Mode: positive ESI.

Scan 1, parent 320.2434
79.0545: 3, 96.0808: 5 "C6H10N+", 98.0965: 10 "C6H12N+", 101.0599: 7 "C5H9O2+", 114.0915: 32 "C6H12NO+", 138.1279: 3, 143.1068: 100 "C8H15O2+ loss of C8H19NO3", 152.0346: 3, 156.1385: 39 "C9H18NO+ loss of C7H16O4", 174.1491: 3, 216.1594: 4, 218.1753: 38 "C11H24NO3+ loss of C5H10O2", 252.1963: 3, 258.2064: 5 "C14H28NO3+ loss of C2H6O2", 288.2178: 4 "C15H30NO4+ loss of CH4O", 302.1976: 18, 302.2334: 4 "C16H32NO4+ loss of H2O", 320.2451: 78 "C16H34NO5+ precursor"
Call: Tentative composition C16H34NO5+. Confidence 0.84. RT 4.5 min.

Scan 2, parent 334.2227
79.0545: 12 "C6H7+", 96.0808: 15 "C6H10N+", 97.0648: 5 "C6H9O+", 107.0856: 3, 114.0915: 100 "C6H12NO+", 115.0756: 4 "C6H11O2+", 126.0915: 12 "C7H12NO+", 135.0806: 4 "C9H11O+ loss of C7H21NO5", 153.0913: 3, 154.0864: 13 "C8H12NO2+ loss of C8H20O4", 164.1068: 3, 174.1856: 7 "C10H24NO+ loss of C6H8O5", 230.1541: 5 "C15H20NO+ loss of CH12O5", 248.1650: 7 "C15H22NO2+ loss of CH10O4", 266.1754: 52 "C15H24NO3+ loss of CH8O3", 284.1860: 31 "C15H26NO4+ loss of CH6O2", 302.1968: 65 "C15H28NO5+ loss of CH4O", 316.2133: 13
Call: Likely formula C16H31NO6 ([M+H]+, ion C16H32NO6+). Confidence 0.90. RT 4.4 min.

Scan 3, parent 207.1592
81.0701: 12 "C6H9+ loss of C4H14O4", 93.0699: 13 "C7H9+ loss of C3H14O4", 105.0700: 15 "C8H9+ loss of C2H14O4", 107.0856: 17 "C8H11+ loss of C2H12O4", 109.0649: 17 "C7H9O+ loss of C3H14O3", 117.0911: 100 "C6H13O2+ loss of C4H10O2", 119.0856: 22 "C9H11+ loss of CH12O4", 121.1013: 15 "C9H13+ loss of CH10O4", 123.0806: 15 "C8H11O+ loss of C2H12O3", 131.1067: 37 "C7H15O2+ loss of C3H8O2", 133.1014: 16, 147.0806: 23, 147.1169: 32, 149.0964: 49, 161.0963: 25, 165.0911: 16, 189.0902: 21, 189.1273: 29
Call: Likely formula C10H22O4 ([M+H]+, ion C10H23O4+). Likely class: Organooxygen compounds. Confidence 0.95. RT 4.5 min.

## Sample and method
Source given for the study: environmental samples
Acquired on: Q Exactive
Study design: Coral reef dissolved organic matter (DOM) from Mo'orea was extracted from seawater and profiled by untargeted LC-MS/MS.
Method: Q Exactive LC-MS/MS, PPL extract
Material: seawater DOM (PPL extract)
Setting: coral reef, Mo'orea
Project: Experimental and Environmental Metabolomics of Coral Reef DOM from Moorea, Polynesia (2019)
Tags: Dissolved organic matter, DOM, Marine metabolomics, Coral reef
